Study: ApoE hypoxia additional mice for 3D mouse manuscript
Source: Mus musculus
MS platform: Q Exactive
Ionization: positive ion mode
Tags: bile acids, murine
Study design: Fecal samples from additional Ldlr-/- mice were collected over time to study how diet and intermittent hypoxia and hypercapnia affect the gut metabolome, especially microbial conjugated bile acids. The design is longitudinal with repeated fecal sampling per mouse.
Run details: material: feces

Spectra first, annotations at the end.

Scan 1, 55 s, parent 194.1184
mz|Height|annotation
58.0657|18|C3H8N+
70.0655|3|C4H8N+
72.9375|2|
84.0810|2|
86.0966|2|
107.0494|3|C7H7O+ (loss of C4H9NO)
109.9590|2|
113.9641|15|
119.9514|2|
120.0812|3|C8H10N+ (loss of C3H6O2)
131.9748|7|
135.0446|57|C8H7O2+ (loss of C3H9N)
136.0479|3|
136.0765|3|C8H10NO+ (loss of C3H6O)
141.9707|3|
149.9619|2|
154.9424|2|
170.9733|3|
172.9528|4|
172.9781|3|
176.0712|2|
194.1185|100|C11H16NO2+ precursor
Scan 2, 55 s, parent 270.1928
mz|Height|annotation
60.0561|4|
69.0703|3|
70.0655|17|C4H8N+
72.0812|39|C4H10N+
84.0446|5|C4H6NO+
84.0810|9|C5H10N+
86.0967|32|C5H12N+
98.0602|8|C5H8NO+
110.0716|11|C5H8N3+
115.0869|3|
116.0710|10|C5H10NO2+
129.1028|7|C6H13N2O+
136.0765|3|C8H10NO+
156.0771|4|C6H10N3O2+
175.1193|8|C6H15N4O2+ (loss of C6H9N)
182.1661|3|
183.1501|25|C10H19N2O+ (loss of C2H5N3O)
190.1232|4|
192.9116|3|
211.1448|84|C11H19N2O2+ (loss of CH5N3)
212.1483|10|
227.1758|9|
231.1705|12|
253.1665|15|C12H21N4O2+ (loss of NH3)
270.1930|100|C12H24N5O2+ precursor
Scan 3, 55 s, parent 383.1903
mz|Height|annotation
70.0655|25|C4H8N+
72.0812|9|C4H10N+
74.0603|5|C3H8NO+
84.0446|4|C4H6NO+
86.0966|5|C5H12N+
110.0716|11|C5H8N3+
116.0710|3|
136.0763|9|C8H10NO+
141.1029|4|C7H13N2O+
156.0770|5|C6H10N3O2+
169.0587|5|C5H10N2NaO3+
175.1194|5|C6H15N4O2+
215.1395|20|C10H19N2O3+
237.1239|10|C12H17N2O3+
270.1065|5|C9H17N3NaO5+
282.1430|15|C11H21N3NaO4+
339.1646|94|C13H24N4NaO5+ (loss of C2H4O)
340.1681|18|
383.1906|100|C15H28N4NaO6+ precursor
Scan 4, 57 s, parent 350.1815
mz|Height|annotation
60.0813|2|
70.0655|7|C4H8N+
72.0811|4|C4H10N+
86.0966|5|C5H12N+
113.0236|5|C5H5O3+
120.0813|10|C8H10N+
148.1337|9|C7H18NO2+
172.1158|2|
173.1290|6|
177.1028|3|
190.1445|5|C9H20NO3+
201.1242|2|
217.1371|3|
232.1547|3|
262.1289|7|C11H20NO6+ (loss of C4H8O2)
286.1290|2|
304.1400|4|C13H22NO7+ (loss of C2H6O)
304.1760|68|C14H26NO6+ (loss of CH2O2)
305.1794|11|
350.1815|100|C15H28NO8+ precursor
Scan 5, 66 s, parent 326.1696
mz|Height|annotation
60.0448|2|
69.0703|2|
70.0655|20|C4H8N+
72.0812|10|C4H10N+
84.0446|2|
84.0810|8|C5H10N+
85.0285|3|C4H5O2+
86.0967|24|C5H12N+
110.0717|16|C5H8N3+
116.0712|2|
118.0325|2|
119.0860|2|
120.0814|3|C8H10N+
128.1073|2|
129.1027|2|
136.0764|4|C8H10NO+
142.0480|9|C4H9NNaO3+
152.0323|2|
156.0773|2|C6H10N3O2+
169.0588|13|C5H10N2NaO3+
183.1138|2|
195.0748|9|C7H12N2NaO3+
211.1452|3|C11H19N2O2+
213.0852|56|C7H14N2NaO4+
213.1240|10|C10H17N2O3+
214.0878|3|
237.0689|2|
256.9047|3|
258.3216|2|
282.1428|11|C11H21N3NaO4+ (loss of C2H4O)
326.1692|100|C13H25N3NaO5+ precursor

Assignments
1 (194.1184): The ion is C11H16NO2+.
2 (270.1928): Ion C12H24N5O2+, likely [M+H]+ of C12H23N5O2; structure open. Likely class: Carboxylic acids and derivatives.
Candidates for C12H23N5O2 [M+H]+, with the chance of each: cyclo(L-Leu-Arg), CC(C)CC1NC(=O)C(CCCNC(=N)N)NC1=O (36%); CCC(C)C1NC(=O)C(CCCNC(=N)N)NC1=O (in silico) (8%); other (56%)
3 (383.1903): Ion C15H28N4NaO6+, likely [M+Na]+ of C15H28N4O6; structure open.
4 (350.1815): Ion formula probably C15H28NO8+.
5 (326.1696): Ion C13H25N3NaO5+, likely [M+Na]+ of C13H25N3O5; structure open.
